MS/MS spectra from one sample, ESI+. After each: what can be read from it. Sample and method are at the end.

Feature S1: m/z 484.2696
72.0399,14|91.0549,30 C7H7+|110.0159,17|135.0806,54 C9H11O+|209.1174,100 C12H17O3+|222.7614,17|395.2506,15|400.8087,17
Likely formula C28H34O6 ([M+NH4]+, ion C28H38NO6+). Class: Benzene and substituted derivatives. Estimated probability 0.95. Elutes at 178 s.
Candidates for C28H34O6 [M+NH4]+, with the chance of each: 22% CC(C)(c1ccc(OCC(O)CO)cc1)c1ccc(OCC(O)COCc2ccccc2)cc1 (in silico); 78% not listed

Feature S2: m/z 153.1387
82.9385,1|83.0607,1 C4H7N2+|124.0993,3|153.1386,100 C9H17N2+ (precursor)
The ion is C9H17N2+. Estimated probability 0.96. Elutes at 181 s.

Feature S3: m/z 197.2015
71.0864,15 C5H11+|98.0969,11 C6H12N+|100.1125,15 C6H14N+|105.0975,2|127.1231,6 C7H15N2+|174.0078,3|197.2012,100 C12H25N2+ (precursor)
The ion is C12H25N2+. Estimated probability 0.99. Elutes at 182 s.

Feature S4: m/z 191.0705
135.0803,14 C9H11O+|149.0234,100 C8H5O3+|167.0344,3|167.0556,28
The ion is C11H11O3+. Estimated probability 0.99. Elutes at 184 s.
Candidates for C11H12O4 [M+H-H2O]+, with the chance of each: 40% 2-propoxycarbonylbenzoic acid, CCCOC(=O)c1ccccc1C(=O)O; 60% not listed

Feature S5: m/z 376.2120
63.9457,8|135.0805,61 C9H11O+|161.0960,12 C11H13O+|173.0973,9 C12H13O+|191.1066,100 C12H15O2+|209.1170,68 C12H17O3+|216.8288,8|311.9623,9
Bisphenol A (2,3-dihydroxypropyl) glycidyl ether, C21H26O5, [M+NH4]+, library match (level 2). SMILES CC(C)(c1ccc(OCC(O)CO)cc1)c1ccc(OCC2CO2)cc1. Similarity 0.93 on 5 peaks. Elutes at 184 s.

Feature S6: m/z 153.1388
83.0610,1 C4H7N2+|124.0997,4|153.1386,100 C9H17N2+ (precursor)
The ion is C9H17N2+. Estimated probability 1.00. Elutes at 190 s.

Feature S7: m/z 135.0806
74.9314,8|93.0374,22|95.0497,13 C6H7O+|98.0694,8|107.0497,63 C7H7O+|135.0805,100 C9H11O+ (precursor)
The ion is C9H11O+. Estimated probability 0.99. Elutes at 190 s.

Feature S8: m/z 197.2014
67.9658,2|71.0864,16 C5H11+|83.0860,2 C6H11+|98.0969,8 C6H12N+|100.1127,16 C6H14N+|127.1232,7 C7H15N2+|189.8693,2|197.2012,100 C12H25N2+ (precursor)
The ion is C12H25N2+. Estimated probability 0.99. Elutes at 191 s.

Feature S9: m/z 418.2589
70.9471,9|117.0544,16 C5H9O3+|135.0806,39 C9H11O+|173.1887,13|185.9458,11|191.1063,100 C12H15O2+|209.1171,50 C12H17O3+
Likely formula C24H32O5 ([M+NH4]+, ion C24H36NO5+). Class: Benzene and substituted derivatives. Estimated probability 0.97. Elutes at 191 s.
Candidates for C24H32O5 [M+NH4]+, with the chance of each: 27% CCCOCC(O)COc1ccc(C(C)(C)c2ccc(OCC3CO3)cc2)cc1; 16% CC(C)OCC(O)COc1ccc(C(C)(C)c2ccc(OCC3CO3)cc2)cc1 (in silico); 57% not listed

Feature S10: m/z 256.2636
88.0763,14 C4H10NO+|96.1061,6|124.9500,7|256.2636,100 C16H34NO+ (precursor)
The ion is C16H34NO+. Estimated probability 1.00. Elutes at 194 s.
Candidates for C16H33NO [M+H]+, with the chance of each: 16% Palmitamide, CCCCCCCCCCCCCCCC(N)=O; 84% not listed

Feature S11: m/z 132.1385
58.0660,5 C3H8N+|72.0815,19 C4H10N+|86.0971,81 C5H12N+|90.0919,29 C4H12NO+|100.1123,6 C6H14N+|114.1282,5 C7H16N+|115.1359,6|132.1384,100 C7H18NO+ (precursor)
The ion is C7H18NO+. Class: Organonitrogen compounds. Estimated probability 1.00. Elutes at 195 s.

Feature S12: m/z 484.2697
66.0380,8|135.0804,51 C9H11O+|156.8863,9|209.1175,100 C12H17O3+|293.9060,8|299.1638,10 C19H23O3+|332.8681,8
Likely formula C28H34O6 ([M+NH4]+, ion C28H38NO6+). Class: Benzene and substituted derivatives. Estimated probability 0.96. Elutes at 196 s.
Candidates for C28H34O6 [M+NH4]+, with the chance of each: 22% CC(C)(c1ccc(OCC(O)CO)cc1)c1ccc(OCC(O)COCc2ccccc2)cc1 (in silico); 78% not listed

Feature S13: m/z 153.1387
72.0810,1 C4H10N+|110.0838,1|124.0999,5|153.1386,100 C9H17N2+ (precursor)
The ion is C9H17N2+. Estimated probability 0.98. Elutes at 199 s.

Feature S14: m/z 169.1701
57.0708,7 C4H9+|71.0862,10 C5H11+|72.0812,5 C4H10N+|86.0971,29 C5H12N+|87.1040,5|100.1124,6 C6H14N+|169.1700,100 C10H21N2+ (precursor)
The ion is C10H21N2+. Estimated probability 0.99. Elutes at 199 s.

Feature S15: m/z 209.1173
107.0495,6 C7H7O+|135.0805,100 C9H11O+|149.0233,38|167.0554,35|209.1175,17 C12H17O3+ (precursor)
The ion is C12H17O3+. Possibly formed in the source. Estimated probability 0.99. Elutes at 200 s.

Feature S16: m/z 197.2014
55.0550,2 C4H7+|71.0863,18 C5H11+|74.0564,2|98.0971,9 C6H12N+|100.1124,20 C6H14N+|127.1230,8 C7H15N2+|128.0003,2|180.1957,2|197.2013,100 C12H25N2+ (precursor)
The ion is C12H25N2+. Estimated probability 0.99. Elutes at 200 s.

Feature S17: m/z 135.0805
93.0376,19|95.0496,23 C6H7O+|100.0811,10|102.9139,10|107.0496,86 C7H7O+|135.0806,100 C9H11O+ (precursor)
The ion is C9H11O+. Estimated probability 0.99. Elutes at 201 s.

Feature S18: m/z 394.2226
135.0806,43 C9H11O+|209.1172,100 C12H17O3+
[M+NH4]+ of C21H28O6: Bisphenol A bis(2,3-dihydroxypropyl) ether, CC(C)(c1ccc(OCC(O)CO)cc1)c1ccc(OCC(O)CO)cc1. Class: Benzene and substituted derivatives. Estimated probability 0.90. Elutes at 202 s.
Candidates for C21H28O6 [M+NH4]+, with the chance of each: 90% Bisphenol A bis(2,3-dihydroxypropyl) ether, CC(C)(c1ccc(OCC(O)CO)cc1)c1ccc(OCC(O)CO)cc1; 10% not listed

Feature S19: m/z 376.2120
135.0805,60 C9H11O+|161.0958,12 C11H13O+|168.0840,6|173.0962,7 C12H13O+|180.1429,7|191.1069,100 C12H15O2+|209.1173,79 C12H17O3+|275.9706,7
[M+NH4]+ of Bisphenol A (2,3-dihydroxypropyl) glycidyl ether (C21H26O5); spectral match. CC(C)(c1ccc(OCC(O)CO)cc1)c1ccc(OCC2CO2)cc1. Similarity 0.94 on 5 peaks. Elutes at 203 s.

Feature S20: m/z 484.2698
58.8901,6|91.0548,12 C7H7+|135.0808,50 C9H11O+|209.1169,100 C12H17O3+
Likely formula C28H34O6 ([M+NH4]+, ion C28H38NO6+). Estimated probability 0.99. Elutes at 205 s.
Candidates for C28H34O6 [M+NH4]+, with the chance of each: 22% CC(C)(c1ccc(OCC(O)CO)cc1)c1ccc(OCC(O)COCc2ccccc2)cc1 (in silico); 78% not listed

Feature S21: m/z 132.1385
58.0660,5 C3H8N+|72.0815,18 C4H10N+|86.0971,82 C5H12N+|90.0920,33 C4H12NO+|100.1126,6 C6H14N+|114.1279,7 C7H16N+|115.1356,6|132.1384,100 C7H18NO+ (precursor)
The ion is C7H18NO+. Class: Organonitrogen compounds. Estimated probability 1.00. Elutes at 206 s.

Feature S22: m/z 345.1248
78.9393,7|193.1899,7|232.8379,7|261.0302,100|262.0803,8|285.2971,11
Unassigned. Elutes at 206 s.

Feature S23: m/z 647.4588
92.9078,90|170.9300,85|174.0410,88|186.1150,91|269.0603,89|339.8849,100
Unassigned. Elutes at 207 s.

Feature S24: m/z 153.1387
72.0537,1|75.8926,1|83.0610,2 C4H7N2+|120.8852,1|124.0994,3|153.1386,100 C9H17N2+ (precursor)
The ion is C9H17N2+. Estimated probability 0.97. Elutes at 208 s.

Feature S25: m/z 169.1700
57.0706,5 C4H9+|60.9141,3|71.0862,7 C5H11+|72.0816,9 C4H10N+|84.0813,8 C5H10N+|86.0970,19 C5H12N+|100.1124,12 C6H14N+|109.0654,5|169.1699,100 C10H21N2+ (precursor)
The ion is C10H21N2+. Estimated probability 0.99. Elutes at 209 s.

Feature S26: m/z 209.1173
107.0496,8 C7H7O+|135.0805,100 C9H11O+|149.0233,34|167.0554,25|209.1174,19 C12H17O3+ (precursor)
The ion is C12H17O3+. Possibly formed in the source. Estimated probability 0.99. Elutes at 209 s.

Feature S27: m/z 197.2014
55.0551,2 C4H7+|71.0863,18 C5H11+|81.0704,2 C6H9+|83.0864,2 C6H11+|98.0967,7 C6H12N+|100.1124,17 C6H14N+|125.9847,2|127.1230,6 C7H15N2+|174.0055,2|197.2012,100 C12H25N2+ (precursor)
The ion is C12H25N2+. Estimated probability 0.99. Elutes at 209 s.

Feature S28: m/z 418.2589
117.0548,31 C5H9O3+|135.0805,48 C9H11O+|173.0957,12 C12H13O+|191.1069,100 C12H15O2+|209.1169,63 C12H17O3+|232.9255,10
Likely formula C24H32O5 ([M+NH4]+, ion C24H36NO5+). Estimated probability 0.99. Elutes at 209 s.
Candidates for C24H32O5 [M+NH4]+, with the chance of each: 27% CCCOCC(O)COc1ccc(C(C)(C)c2ccc(OCC3CO3)cc2)cc1; 16% CC(C)OCC(O)COc1ccc(C(C)(C)c2ccc(OCC3CO3)cc2)cc1 (in silico); 57% not listed

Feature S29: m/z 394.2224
135.0805,32 C9H11O+|209.1171,100 C12H17O3+
[M+NH4]+ of C21H28O6: Bisphenol A bis(2,3-dihydroxypropyl) ether, CC(C)(c1ccc(OCC(O)CO)cc1)c1ccc(OCC(O)CO)cc1. Class: Benzene and substituted derivatives. Estimated probability 0.90. Elutes at 212 s.
Candidates for C21H28O6 [M+NH4]+, with the chance of each: 90% Bisphenol A bis(2,3-dihydroxypropyl) ether, CC(C)(c1ccc(OCC(O)CO)cc1)c1ccc(OCC(O)CO)cc1; 10% not listed

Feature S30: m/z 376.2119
85.9434,5|102.9286,5|134.9716,5|135.0805,68 C9H11O+|161.0959,13 C11H13O+|173.0966,8 C12H13O+|191.1065,100 C12H15O2+|209.1172,75 C12H17O3+|279.3397,6|370.3422,5
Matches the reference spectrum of Bisphenol A (2,3-dihydroxypropyl) glycidyl ether. Formula C21H26O5, ion [M+NH4]+, structure CC(C)(c1ccc(OCC(O)CO)cc1)c1ccc(OCC2CO2)cc1. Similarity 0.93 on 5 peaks. Elutes at 212 s.

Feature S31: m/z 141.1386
50.0310,5|56.0504,16 C3H6N+|58.0660,43 C3H8N+|63.9629,5|81.9019,7|84.0813,17 C5H10N+|117.9693,8|124.8318,6|141.1386,100 C8H17N2+ (precursor)
The ion is C8H17N2+. Estimated probability 1.00. Elutes at 213 s.

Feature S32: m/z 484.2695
91.0547,18 C7H7+|94.9125,5|135.0806,42 C9H11O+|209.1174,100 C12H17O3+|274.6982,5|291.9039,6|310.3495,6|312.1094,5|415.3167,6
Likely formula C28H34O6 ([M+NH4]+, ion C28H38NO6+). Class: Benzene and substituted derivatives. Estimated probability 0.97. Elutes at 214 s.
Candidates for C28H34O6 [M+NH4]+, with the chance of each: 22% CC(C)(c1ccc(OCC(O)CO)cc1)c1ccc(OCC(O)COCc2ccccc2)cc1 (in silico); 78% not listed

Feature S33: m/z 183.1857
57.0708,4 C4H9+|71.0863,13 C5H11+|83.0858,2 C6H11+|84.0814,4 C5H10N+|86.0971,14 C5H12N+|98.0967,2 C6H12N+|100.1126,17 C6H14N+|160.0454,9|178.0555,4|183.1855,100 C11H23N2+ (precursor)
The ion is C11H23N2+. Estimated probability 0.99. Elutes at 214 s.

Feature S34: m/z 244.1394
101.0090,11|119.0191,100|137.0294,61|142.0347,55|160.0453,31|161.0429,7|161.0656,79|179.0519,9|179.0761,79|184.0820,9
Unassigned. Elutes at 217 s.

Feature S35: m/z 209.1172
107.0495,8 C7H7O+|135.0805,100 C9H11O+|149.0234,29|167.0556,19|209.1174,20 C12H17O3+ (precursor)
The ion is C12H17O3+. Possibly formed in the source. Estimated probability 0.99. Elutes at 218 s.

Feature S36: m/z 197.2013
57.0708,2 C4H9+|71.0864,15 C5H11+|83.0862,2 C6H11+|95.8921,1|98.0970,10 C6H12N+|100.1126,17 C6H14N+|127.1227,6 C7H15N2+|197.2012,100 C12H25N2+ (precursor)
The ion is C12H25N2+. Estimated probability 0.99. Elutes at 218 s.

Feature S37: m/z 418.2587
50.9611,6|75.9656,6|95.1177,7|117.0550,31 C5H9O3+|135.0803,62 C9H11O+|161.0961,13 C11H13O+|191.1068,100 C12H15O2+|209.1175,45 C12H17O3+|251.1635,13 C15H23O3+
Likely formula C24H32O5 ([M+NH4]+, ion C24H36NO5+). Class: Benzene and substituted derivatives. Estimated probability 0.99. Elutes at 219 s.
Candidates for C24H32O5 [M+NH4]+, with the chance of each: 27% CCCOCC(O)COc1ccc(C(C)(C)c2ccc(OCC3CO3)cc2)cc1; 16% CC(C)OCC(O)COc1ccc(C(C)(C)c2ccc(OCC3CO3)cc2)cc1 (in silico); 57% not listed

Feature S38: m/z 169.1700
57.0706,4 C4H9+|71.0863,9 C5H11+|72.0815,8 C4H10N+|84.0817,7 C5H10N+|86.0971,32 C5H12N+|99.0920,4 C5H11N2+|100.1127,9 C6H14N+|109.0649,4|149.8722,4|169.1700,100 C10H21N2+ (precursor)
The ion is C10H21N2+. Estimated probability 0.99. Elutes at 219 s.

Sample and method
Source: Homo sapiens
Acquired on: Thermo Scientific Q Exactive Orbitrap
Study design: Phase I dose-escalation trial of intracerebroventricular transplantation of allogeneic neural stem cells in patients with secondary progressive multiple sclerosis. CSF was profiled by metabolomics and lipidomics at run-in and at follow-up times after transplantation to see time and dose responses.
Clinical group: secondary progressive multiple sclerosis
Method: lipidomics positive mode
Time: run-in end (before transplantation)
Treatment: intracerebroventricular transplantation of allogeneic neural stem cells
Material: cerebrospinal fluid
Data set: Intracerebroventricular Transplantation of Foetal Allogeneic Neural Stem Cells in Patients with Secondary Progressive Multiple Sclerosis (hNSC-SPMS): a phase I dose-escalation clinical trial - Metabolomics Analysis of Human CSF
